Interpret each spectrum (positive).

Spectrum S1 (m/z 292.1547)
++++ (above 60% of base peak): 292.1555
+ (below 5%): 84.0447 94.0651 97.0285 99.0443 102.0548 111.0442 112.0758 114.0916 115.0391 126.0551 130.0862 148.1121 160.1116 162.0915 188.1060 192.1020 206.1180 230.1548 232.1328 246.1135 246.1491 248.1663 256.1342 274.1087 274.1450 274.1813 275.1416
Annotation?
Ion formula C16H22NO4+; adduct and structure open. Eluted at 0.8 min.
Annotated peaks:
- m/z 84.0447 C4H6NO+
- m/z 94.0651 C6H8N+
- m/z 97.0285 C5H5O2+
- m/z 99.0443 C5H7O2+
- m/z 102.0548 C4H8NO2+
- m/z 111.0442 C6H7O2+
- m/z 112.0758 C6H10NO+
- m/z 114.0916 C6H12NO+
- m/z 115.0391 C5H7O3+
- m/z 126.0551 C6H8NO2+
- m/z 130.0862 C6H12NO2+
- m/z 148.1121 C10H14N+
- m/z 160.1116 C11H14N+
- m/z 162.0915 C10H12NO+
- m/z 192.1020 C11H14NO2+
- m/z 206.1180 C12H16NO2+
- m/z 230.1548 C15H20NO+
- m/z 232.1328 C14H18NO2+
- m/z 246.1135 C14H16NO3+
- m/z 246.1491 C15H20NO2+
- m/z 256.1342 C16H18NO2+
- m/z 274.1450 C16H20NO3+
- m/z 292.1555 C16H22NO4+ precursor

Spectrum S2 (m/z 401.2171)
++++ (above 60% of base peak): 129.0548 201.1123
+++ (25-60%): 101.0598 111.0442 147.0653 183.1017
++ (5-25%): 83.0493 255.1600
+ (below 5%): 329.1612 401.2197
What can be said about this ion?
Ion formula C20H33O8+; adduct and structure open. Likely class: Carboxylic acids and derivatives. Eluted at 0.4 min.
Annotated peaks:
- m/z 83.0493 C5H7O+
- m/z 101.0598 C5H9O2+
- m/z 111.0442 C6H7O2+
- m/z 129.0548 C6H9O3+
- m/z 147.0653 C6H11O4+
- m/z 183.1017 C10H15O3+
- m/z 201.1123 C10H17O4+
- m/z 255.1600 C14H23O4+
- m/z 401.2197 C20H33O8+ precursor

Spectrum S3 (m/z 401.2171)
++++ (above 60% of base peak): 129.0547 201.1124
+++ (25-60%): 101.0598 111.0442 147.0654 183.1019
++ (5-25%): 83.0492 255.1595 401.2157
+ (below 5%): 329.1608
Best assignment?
Ion formula C20H33O8+; adduct and structure open. Likely class: Carboxylic acids and derivatives. Eluted at 0.2 min.
Annotated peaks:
- m/z 83.0492 C5H7O+
- m/z 101.0598 C5H9O2+
- m/z 111.0442 C6H7O2+
- m/z 129.0547 C6H9O3+
- m/z 147.0654 C6H11O4+
- m/z 183.1019 C10H15O3+
- m/z 201.1124 C10H17O4+
- m/z 255.1595 C14H23O4+
- m/z 329.1608 C16H25O7+
- m/z 401.2157 C20H33O8+ precursor

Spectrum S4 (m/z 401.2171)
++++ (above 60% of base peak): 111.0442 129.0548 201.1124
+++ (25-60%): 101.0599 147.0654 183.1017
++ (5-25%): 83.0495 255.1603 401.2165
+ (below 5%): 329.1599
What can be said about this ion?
Ion formula C20H33O8+; adduct and structure open. Eluted at 0.3 min.
Annotated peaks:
- m/z 83.0495 C5H7O+
- m/z 101.0599 C5H9O2+
- m/z 111.0442 C6H7O2+
- m/z 129.0548 C6H9O3+
- m/z 147.0654 C6H11O4+
- m/z 183.1017 C10H15O3+
- m/z 201.1124 C10H17O4+
- m/z 255.1603 C14H23O4+
- m/z 329.1599 C16H25O7+
- m/z 401.2165 C20H33O8+ precursor

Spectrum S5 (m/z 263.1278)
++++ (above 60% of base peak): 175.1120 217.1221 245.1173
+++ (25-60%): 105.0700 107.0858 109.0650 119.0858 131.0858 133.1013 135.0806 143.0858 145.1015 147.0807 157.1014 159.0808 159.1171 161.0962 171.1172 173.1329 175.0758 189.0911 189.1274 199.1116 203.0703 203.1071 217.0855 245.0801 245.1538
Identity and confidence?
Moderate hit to 9-(hydroxymethyl)-3,6-dimethyl-3,3a,4,5,9a,9b-hexahydroazuleno[4,5-b]furan-2,7-dione, CC1=C2C(=O)C=C(CO)C2C2OC(=O)C(C)C2CC1; C15H18O4 as [M+H]+. The formula is firmer than the structure. The spectrum does not separate it from CC1C(=O)OC2C3=C(CO)C(=O)C=CC3(C)CCC12. Eluted at 0.1 min.
Annotated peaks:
- m/z 105.0700 C8H9+
- m/z 107.0858 C8H11+
- m/z 119.0858 C9H11+
- m/z 131.0858 C10H11+
- m/z 133.1013 C10H13+
- m/z 143.0858 C11H11+
- m/z 145.1015 C11H13+
- m/z 147.0807 C10H11O+
- m/z 157.1014 C12H13+
- m/z 159.0808 C11H11O+
- m/z 159.1171 C12H15+
- m/z 161.0962 C11H13O+
- m/z 171.1172 C13H15+
- m/z 175.0758 C11H11O2+
- m/z 175.1120 C12H15O+
- m/z 189.0911 C12H13O2+
- m/z 189.1274 C13H17O+
- m/z 199.1116 C14H15O+
- m/z 203.0703 C12H11O3+
- m/z 203.1071 C13H15O2+
- m/z 217.1221 C14H17O2+
- m/z 245.1173 C15H17O3+

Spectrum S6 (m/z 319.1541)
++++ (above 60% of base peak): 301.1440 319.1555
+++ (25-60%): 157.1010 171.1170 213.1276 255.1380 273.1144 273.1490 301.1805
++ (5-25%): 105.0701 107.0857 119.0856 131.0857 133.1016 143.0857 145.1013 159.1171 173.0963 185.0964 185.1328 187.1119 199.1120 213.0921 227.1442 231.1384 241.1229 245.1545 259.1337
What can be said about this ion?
Ion formula C18H23O5+; adduct and structure open. Eluted at 0.2 min.
Annotated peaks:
- m/z 105.0701 C8H9+
- m/z 107.0857 C8H11+
- m/z 119.0856 C9H11+
- m/z 131.0857 C10H11+
- m/z 133.1016 C10H13+
- m/z 143.0857 C11H11+
- m/z 145.1013 C11H13+
- m/z 157.1010 C12H13+
- m/z 159.1171 C12H15+
- m/z 171.1170 C13H15+
- m/z 173.0963 C12H13O+
- m/z 185.0964 C13H13O+
- m/z 185.1328 C14H17+
- m/z 187.1119 C13H15O+
- m/z 199.1120 C14H15O+
- m/z 213.0921 C14H13O2+
- m/z 213.1276 C15H17O+
- m/z 227.1442 C16H19O+
- m/z 231.1384 C15H19O2+
- m/z 241.1229 C16H17O2+
- m/z 245.1545 C16H21O2+
- m/z 255.1380 C17H19O2+
- m/z 259.1337 C16H19O3+
- m/z 273.1490 C17H21O3+
- m/z 301.1440 C18H21O4+
- m/z 319.1555 C18H23O5+ precursor

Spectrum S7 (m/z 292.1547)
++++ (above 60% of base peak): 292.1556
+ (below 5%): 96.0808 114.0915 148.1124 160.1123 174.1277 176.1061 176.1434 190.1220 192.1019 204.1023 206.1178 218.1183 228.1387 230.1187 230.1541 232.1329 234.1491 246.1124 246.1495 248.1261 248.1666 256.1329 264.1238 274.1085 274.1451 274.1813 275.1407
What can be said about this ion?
Ion formula C16H22NO4+; adduct and structure open. Eluted at 0.7 min.
Annotated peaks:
- m/z 96.0808 C6H10N+
- m/z 114.0915 C6H12NO+
- m/z 148.1124 C10H14N+
- m/z 160.1123 C11H14N+
- m/z 174.1277 C12H16N+
- m/z 176.1434 C12H18N+
- m/z 190.1220 C12H16NO+
- m/z 192.1019 C11H14NO2+
- m/z 204.1023 C12H14NO2+
- m/z 206.1178 C12H16NO2+
- m/z 218.1183 C13H16NO2+
- m/z 228.1387 C15H18NO+
- m/z 230.1187 C14H16NO2+
- m/z 230.1541 C15H20NO+
- m/z 232.1329 C14H18NO2+
- m/z 234.1491 C14H20NO2+
- m/z 246.1124 C14H16NO3+
- m/z 246.1495 C15H20NO2+
- m/z 256.1329 C16H18NO2+
- m/z 264.1238 C14H18NO4+
- m/z 274.1451 C16H20NO3+
- m/z 292.1556 C16H22NO4+ precursor

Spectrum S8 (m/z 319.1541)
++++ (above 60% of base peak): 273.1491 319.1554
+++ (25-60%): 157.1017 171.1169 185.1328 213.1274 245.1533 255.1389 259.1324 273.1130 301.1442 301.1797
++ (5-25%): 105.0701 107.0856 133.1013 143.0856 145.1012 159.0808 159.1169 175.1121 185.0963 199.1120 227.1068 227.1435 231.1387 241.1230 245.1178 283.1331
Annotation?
Ion formula C18H23O5+; adduct and structure open. Eluted at 0.3 min.
Annotated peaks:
- m/z 105.0701 C8H9+
- m/z 107.0856 C8H11+
- m/z 133.1013 C10H13+
- m/z 143.0856 C11H11+
- m/z 145.1012 C11H13+
- m/z 157.1017 C12H13+
- m/z 159.0808 C11H11O+
- m/z 159.1169 C12H15+
- m/z 171.1169 C13H15+
- m/z 175.1121 C12H15O+
- m/z 185.0963 C13H13O+
- m/z 185.1328 C14H17+
- m/z 199.1120 C14H15O+
- m/z 213.1274 C15H17O+
- m/z 227.1068 C15H15O2+
- m/z 227.1435 C16H19O+
- m/z 231.1387 C15H19O2+
- m/z 241.1230 C16H17O2+
- m/z 245.1178 C15H17O3+
- m/z 245.1533 C16H21O2+
- m/z 255.1389 C17H19O2+
- m/z 259.1324 C16H19O3+
- m/z 273.1130 C16H17O4+
- m/z 273.1491 C17H21O3+
- m/z 283.1331 C18H19O3+
- m/z 301.1442 C18H21O4+
- m/z 319.1554 C18H23O5+ precursor

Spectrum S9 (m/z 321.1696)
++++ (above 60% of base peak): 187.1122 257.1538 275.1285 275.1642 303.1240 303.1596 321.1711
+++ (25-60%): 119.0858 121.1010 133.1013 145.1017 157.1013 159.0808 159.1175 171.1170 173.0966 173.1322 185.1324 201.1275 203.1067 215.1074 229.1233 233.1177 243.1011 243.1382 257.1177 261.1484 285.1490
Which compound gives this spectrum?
Likely formula C18H24O5 ([M+H]+, ion C18H25O5+). Eluted at 0.2 min.
Annotated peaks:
- m/z 119.0858 C9H11+
- m/z 121.1010 C9H13+
- m/z 133.1013 C10H13+
- m/z 145.1017 C11H13+
- m/z 157.1013 C12H13+
- m/z 159.0808 C11H11O+
- m/z 159.1175 C12H15+
- m/z 171.1170 C13H15+
- m/z 173.0966 C12H13O+
- m/z 173.1322 C13H17+
- m/z 185.1324 C14H17+
- m/z 187.1122 C13H15O+
- m/z 201.1275 C14H17O+
- m/z 203.1067 C13H15O2+
- m/z 215.1074 C14H15O2+
- m/z 229.1233 C15H17O2+
- m/z 233.1177 C14H17O3+
- m/z 243.1011 C15H15O3+
- m/z 243.1382 C16H19O2+
- m/z 257.1177 C16H17O3+
- m/z 257.1538 C17H21O2+
- m/z 261.1484 C16H21O3+
- m/z 275.1285 C16H19O4+
- m/z 275.1642 C17H23O3+
- m/z 285.1490 C18H21O3+
- m/z 303.1596 C18H23O4+
- m/z 321.1711 C18H25O5+ precursor

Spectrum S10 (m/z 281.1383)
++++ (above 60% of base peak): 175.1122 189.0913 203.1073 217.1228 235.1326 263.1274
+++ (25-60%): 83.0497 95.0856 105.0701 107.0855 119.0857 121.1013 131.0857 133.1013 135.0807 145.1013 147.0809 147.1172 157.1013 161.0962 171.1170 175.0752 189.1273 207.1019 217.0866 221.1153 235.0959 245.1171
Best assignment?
C15H20O5, [M+H]+: CC1C(=O)OC2C1CCC1(C)C(=O)C(=O)C(O)C(C)C21 or an isomer (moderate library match). Eluted at 0.4 min.
Annotated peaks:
- m/z 83.0497 C5H7O+
- m/z 105.0701 C8H9+
- m/z 107.0855 C8H11+
- m/z 119.0857 C9H11+
- m/z 121.1013 C9H13+
- m/z 131.0857 C10H11+
- m/z 133.1013 C10H13+
- m/z 135.0807 C9H11O+
- m/z 145.1013 C11H13+
- m/z 147.0809 C10H11O+
- m/z 147.1172 C11H15+
- m/z 157.1013 C12H13+
- m/z 161.0962 C11H13O+
- m/z 171.1170 C13H15+
- m/z 175.0752 C11H11O2+
- m/z 175.1122 C12H15O+
- m/z 189.0913 C12H13O2+
- m/z 189.1273 C13H17O+
- m/z 217.1228 C14H17O2+
- m/z 235.1326 C14H19O3+
- m/z 245.1171 C15H17O3+
- m/z 263.1274 C15H19O4+

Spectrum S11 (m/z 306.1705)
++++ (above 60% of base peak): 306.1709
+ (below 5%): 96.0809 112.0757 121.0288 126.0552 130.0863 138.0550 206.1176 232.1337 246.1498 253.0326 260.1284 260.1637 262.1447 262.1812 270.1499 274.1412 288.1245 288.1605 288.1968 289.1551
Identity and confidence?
Ion formula C17H24NO4+; adduct and structure open. Eluted at 0.8 min.
Annotated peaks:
- m/z 96.0809 C6H10N+
- m/z 112.0757 C6H10NO+
- m/z 121.0288 C7H5O2+
- m/z 126.0552 C6H8NO2+
- m/z 130.0863 C6H12NO2+
- m/z 138.0550 C7H8NO2+
- m/z 206.1176 C12H16NO2+
- m/z 232.1337 C14H18NO2+
- m/z 246.1498 C15H20NO2+
- m/z 260.1284 C15H18NO3+
- m/z 262.1447 C15H20NO3+
- m/z 262.1812 C16H24NO2+
- m/z 270.1499 C17H20NO2+
- m/z 288.1605 C17H22NO3+
- m/z 306.1709 C17H24NO4+ precursor

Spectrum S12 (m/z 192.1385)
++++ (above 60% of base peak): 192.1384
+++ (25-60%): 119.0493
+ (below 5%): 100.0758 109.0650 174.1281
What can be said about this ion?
Ion formula C12H18NO+; adduct and structure open. Likely class: Benzene and substituted derivatives. Eluted at 0.8 min.
Annotated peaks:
- m/z 100.0758 C5H10NO+
- m/z 119.0493 C8H7O+
- m/z 192.1384 C12H18NO+ precursor

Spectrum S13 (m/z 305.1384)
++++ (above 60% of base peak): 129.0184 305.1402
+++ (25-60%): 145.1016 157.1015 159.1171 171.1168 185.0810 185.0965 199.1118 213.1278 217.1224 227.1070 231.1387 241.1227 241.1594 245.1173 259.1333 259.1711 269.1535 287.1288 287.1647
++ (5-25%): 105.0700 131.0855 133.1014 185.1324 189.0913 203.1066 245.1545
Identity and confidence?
Ion formula C17H21O5+; adduct and structure open. Eluted at 0.3 min.
Annotated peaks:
- m/z 105.0700 C8H9+
- m/z 129.0184 C5H5O4+
- m/z 131.0855 C10H11+
- m/z 133.1014 C10H13+
- m/z 145.1016 C11H13+
- m/z 157.1015 C12H13+
- m/z 159.1171 C12H15+
- m/z 171.1168 C13H15+
- m/z 185.0810 C9H13O4+
- m/z 185.0965 C13H13O+
- m/z 185.1324 C14H17+
- m/z 189.0913 C12H13O2+
- m/z 199.1118 C14H15O+
- m/z 203.1066 C13H15O2+
- m/z 213.1278 C15H17O+
- m/z 217.1224 C14H17O2+
- m/z 227.1070 C15H15O2+
- m/z 231.1387 C15H19O2+
- m/z 241.1227 C16H17O2+
- m/z 245.1173 C15H17O3+
- m/z 259.1333 C16H19O3+
- m/z 287.1288 C17H19O4+
- m/z 305.1402 C17H21O5+ precursor

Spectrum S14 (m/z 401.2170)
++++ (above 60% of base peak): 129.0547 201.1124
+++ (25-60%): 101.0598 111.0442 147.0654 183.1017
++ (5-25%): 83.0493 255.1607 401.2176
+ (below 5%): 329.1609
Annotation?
Ion formula C20H33O8+; adduct and structure open. Eluted at 0.0 min.
Annotated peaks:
- m/z 83.0493 C5H7O+
- m/z 101.0598 C5H9O2+
- m/z 111.0442 C6H7O2+
- m/z 129.0547 C6H9O3+
- m/z 147.0654 C6H11O4+
- m/z 183.1017 C10H15O3+
- m/z 201.1124 C10H17O4+
- m/z 329.1609 C16H25O7+
- m/z 401.2176 C20H33O8+ precursor

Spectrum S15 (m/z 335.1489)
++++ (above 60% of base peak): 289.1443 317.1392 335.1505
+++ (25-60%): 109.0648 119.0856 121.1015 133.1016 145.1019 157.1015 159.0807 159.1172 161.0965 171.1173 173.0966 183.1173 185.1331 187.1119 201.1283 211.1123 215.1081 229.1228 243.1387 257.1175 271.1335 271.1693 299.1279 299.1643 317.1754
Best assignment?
Likely formula C18H22O6 ([M+H]+, ion C18H23O6+). Eluted at 0.2 min.
Annotated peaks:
- m/z 109.0648 C7H9O+
- m/z 119.0856 C9H11+
- m/z 121.1015 C9H13+
- m/z 133.1016 C10H13+
- m/z 145.1019 C11H13+
- m/z 157.1015 C12H13+
- m/z 159.0807 C11H11O+
- m/z 159.1172 C12H15+
- m/z 161.0965 C11H13O+
- m/z 171.1173 C13H15+
- m/z 173.0966 C12H13O+
- m/z 183.1173 C14H15+
- m/z 185.1331 C14H17+
- m/z 187.1119 C13H15O+
- m/z 201.1283 C14H17O+
- m/z 211.1123 C15H15O+
- m/z 229.1228 C15H17O2+
- m/z 243.1387 C16H19O2+
- m/z 257.1175 C16H17O3+
- m/z 271.1335 C17H19O3+
- m/z 289.1443 C17H21O4+
- m/z 299.1279 C18H19O4+
- m/z 317.1392 C18H21O5+
- m/z 335.1505 C18H23O6+ precursor

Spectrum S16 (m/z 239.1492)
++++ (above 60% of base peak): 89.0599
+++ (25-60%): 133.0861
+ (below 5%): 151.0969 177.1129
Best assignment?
Ion formula C10H23O6+; adduct and structure open. Eluted at 0.8 min.
Annotated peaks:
- m/z 89.0599 C4H9O2+
- m/z 133.0861 C6H13O3+

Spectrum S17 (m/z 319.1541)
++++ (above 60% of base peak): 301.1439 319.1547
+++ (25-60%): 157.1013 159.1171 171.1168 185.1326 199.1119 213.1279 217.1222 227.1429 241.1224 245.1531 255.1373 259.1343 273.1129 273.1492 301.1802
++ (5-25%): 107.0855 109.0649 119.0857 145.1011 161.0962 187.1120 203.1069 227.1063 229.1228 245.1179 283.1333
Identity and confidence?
Ion formula C18H23O5+; adduct and structure open. Eluted at 0.4 min.
Annotated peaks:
- m/z 107.0855 C8H11+
- m/z 109.0649 C7H9O+
- m/z 119.0857 C9H11+
- m/z 145.1011 C11H13+
- m/z 157.1013 C12H13+
- m/z 159.1171 C12H15+
- m/z 161.0962 C11H13O+
- m/z 171.1168 C13H15+
- m/z 185.1326 C14H17+
- m/z 187.1120 C13H15O+
- m/z 199.1119 C14H15O+
- m/z 203.1069 C13H15O2+
- m/z 213.1279 C15H17O+
- m/z 217.1222 C14H17O2+
- m/z 227.1063 C15H15O2+
- m/z 227.1429 C16H19O+
- m/z 229.1228 C15H17O2+
- m/z 241.1224 C16H17O2+
- m/z 245.1179 C15H17O3+
- m/z 245.1531 C16H21O2+
- m/z 255.1373 C17H19O2+
- m/z 273.1129 C16H17O4+
- m/z 273.1492 C17H21O3+
- m/z 283.1333 C18H19O3+
- m/z 301.1439 C18H21O4+
- m/z 319.1547 C18H23O5+ precursor

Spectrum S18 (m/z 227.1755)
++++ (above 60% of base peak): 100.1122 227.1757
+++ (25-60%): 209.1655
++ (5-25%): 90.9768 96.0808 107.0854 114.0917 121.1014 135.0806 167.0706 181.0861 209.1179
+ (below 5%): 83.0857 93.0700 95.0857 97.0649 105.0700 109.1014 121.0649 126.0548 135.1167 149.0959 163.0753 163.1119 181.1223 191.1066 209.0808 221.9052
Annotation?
Ion formula C12H23N2O2+; adduct and structure open. Eluted at 0.5 min.
Annotated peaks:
- m/z 83.0857 C6H11+
- m/z 93.0700 C7H9+
- m/z 95.0857 C7H11+
- m/z 96.0808 C6H10N+
- m/z 100.1122 C6H14N+
- m/z 107.0854 C8H11+
- m/z 114.0917 C6H12NO+
- m/z 121.0649 C8H9O+
- m/z 121.1014 C9H13+
- m/z 135.0806 C9H11O+
- m/z 163.1119 C11H15O+
- m/z 181.1223 C11H17O2+
- m/z 209.1655 C12H21N2O+
- m/z 227.1757 C12H23N2O2+ precursor

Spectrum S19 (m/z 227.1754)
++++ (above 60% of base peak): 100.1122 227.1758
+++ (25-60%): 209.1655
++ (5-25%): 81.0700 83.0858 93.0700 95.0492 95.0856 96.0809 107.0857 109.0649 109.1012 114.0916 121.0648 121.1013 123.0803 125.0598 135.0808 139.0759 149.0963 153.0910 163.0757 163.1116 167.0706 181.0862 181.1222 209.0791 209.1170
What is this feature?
Ion formula probably C12H23N2O2+. Eluted at 0.4 min.
Annotated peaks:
- m/z 81.0700 C6H9+
- m/z 83.0858 C6H11+
- m/z 93.0700 C7H9+
- m/z 95.0492 C6H7O+
- m/z 95.0856 C7H11+
- m/z 96.0809 C6H10N+
- m/z 100.1122 C6H14N+
- m/z 107.0857 C8H11+
- m/z 109.0649 C7H9O+
- m/z 109.1012 C8H13+
- m/z 114.0916 C6H12NO+
- m/z 121.0648 C8H9O+
- m/z 121.1013 C9H13+
- m/z 123.0803 C8H11O+
- m/z 125.0598 C7H9O2+
- m/z 135.0808 C9H11O+
- m/z 139.0759 C8H11O2+
- m/z 149.0963 C10H13O+
- m/z 153.0910 C9H13O2+
- m/z 163.1116 C11H15O+
- m/z 181.1222 C11H17O2+
- m/z 209.1655 C12H21N2O+
- m/z 227.1758 C12H23N2O2+ precursor

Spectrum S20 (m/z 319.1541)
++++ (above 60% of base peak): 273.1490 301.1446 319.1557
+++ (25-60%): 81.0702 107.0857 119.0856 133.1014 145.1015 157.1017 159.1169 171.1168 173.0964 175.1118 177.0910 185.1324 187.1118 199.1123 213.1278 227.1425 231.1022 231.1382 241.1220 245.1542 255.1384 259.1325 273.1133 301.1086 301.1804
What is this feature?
Ion formula C18H23O5+; adduct and structure open. Eluted at 0.5 min.
Annotated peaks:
- m/z 81.0702 C6H9+
- m/z 107.0857 C8H11+
- m/z 119.0856 C9H11+
- m/z 133.1014 C10H13+
- m/z 145.1015 C11H13+
- m/z 157.1017 C12H13+
- m/z 159.1169 C12H15+
- m/z 171.1168 C13H15+
- m/z 173.0964 C12H13O+
- m/z 175.1118 C12H15O+
- m/z 177.0910 C11H13O2+
- m/z 185.1324 C14H17+
- m/z 187.1118 C13H15O+
- m/z 199.1123 C14H15O+
- m/z 213.1278 C15H17O+
- m/z 227.1425 C16H19O+
- m/z 231.1022 C14H15O3+
- m/z 231.1382 C15H19O2+
- m/z 241.1220 C16H17O2+
- m/z 245.1542 C16H21O2+
- m/z 255.1384 C17H19O2+
- m/z 259.1325 C16H19O3+
- m/z 273.1133 C16H17O4+
- m/z 273.1490 C17H21O3+
- m/z 301.1446 C18H21O4+
- m/z 319.1557 C18H23O5+ precursor

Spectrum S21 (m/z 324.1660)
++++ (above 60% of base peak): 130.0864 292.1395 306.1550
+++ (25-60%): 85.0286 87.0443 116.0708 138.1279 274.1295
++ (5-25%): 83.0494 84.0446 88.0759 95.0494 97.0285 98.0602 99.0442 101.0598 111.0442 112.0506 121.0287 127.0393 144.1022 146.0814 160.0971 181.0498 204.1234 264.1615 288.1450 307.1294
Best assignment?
Ion formula C13H26NO8+; adduct and structure open. Eluted at 0.7 min.
Annotated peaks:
- m/z 83.0494 C5H7O+
- m/z 84.0446 C4H6NO+
- m/z 85.0286 C4H5O2+
- m/z 87.0443 C4H7O2+
- m/z 88.0759 C4H10NO+
- m/z 95.0494 C6H7O+
- m/z 97.0285 C5H5O2+
- m/z 98.0602 C5H8NO+
- m/z 99.0442 C5H7O2+
- m/z 101.0598 C5H9O2+
- m/z 111.0442 C6H7O2+
- m/z 116.0708 C5H10NO2+
- m/z 121.0287 C7H5O2+
- m/z 127.0393 C6H7O3+
- m/z 130.0864 C6H12NO2+
- m/z 138.1279 C9H16N+
- m/z 144.1022 C7H14NO2+
- m/z 146.0814 C6H12NO3+
- m/z 160.0971 C7H14NO3+
- m/z 204.1234 C9H18NO4+
- m/z 274.1295 C12H20NO6+
- m/z 288.1450 C13H22NO6+
- m/z 292.1395 C12H22NO7+
- m/z 306.1550 C13H24NO7+

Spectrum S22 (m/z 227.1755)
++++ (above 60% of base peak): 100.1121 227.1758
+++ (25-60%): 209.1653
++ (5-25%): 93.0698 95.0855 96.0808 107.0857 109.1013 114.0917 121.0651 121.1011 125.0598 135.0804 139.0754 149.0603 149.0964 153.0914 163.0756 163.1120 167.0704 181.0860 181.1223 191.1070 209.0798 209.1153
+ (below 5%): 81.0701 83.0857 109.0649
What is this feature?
Ion formula probably C12H23N2O2+. Eluted at 0.1 min.
Annotated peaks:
- m/z 81.0701 C6H9+
- m/z 83.0857 C6H11+
- m/z 93.0698 C7H9+
- m/z 95.0855 C7H11+
- m/z 96.0808 C6H10N+
- m/z 100.1121 C6H14N+
- m/z 107.0857 C8H11+
- m/z 109.0649 C7H9O+
- m/z 109.1013 C8H13+
- m/z 114.0917 C6H12NO+
- m/z 121.0651 C8H9O+
- m/z 121.1011 C9H13+
- m/z 125.0598 C7H9O2+
- m/z 135.0804 C9H11O+
- m/z 139.0754 C8H11O2+
- m/z 149.0964 C10H13O+
- m/z 153.0914 C9H13O2+
- m/z 163.1120 C11H15O+
- m/z 181.1223 C11H17O2+
- m/z 209.1653 C12H21N2O+
- m/z 227.1758 C12H23N2O2+ precursor

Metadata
Source given for the study: environmental samples
MS platform: Q Exactive
Study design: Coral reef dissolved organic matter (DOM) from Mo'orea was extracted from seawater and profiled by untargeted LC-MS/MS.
Method: Q Exactive LC-MS/MS, PPL extract
Setting: coral reef, Mo'orea
Material: seawater DOM (PPL extract)
Dataset: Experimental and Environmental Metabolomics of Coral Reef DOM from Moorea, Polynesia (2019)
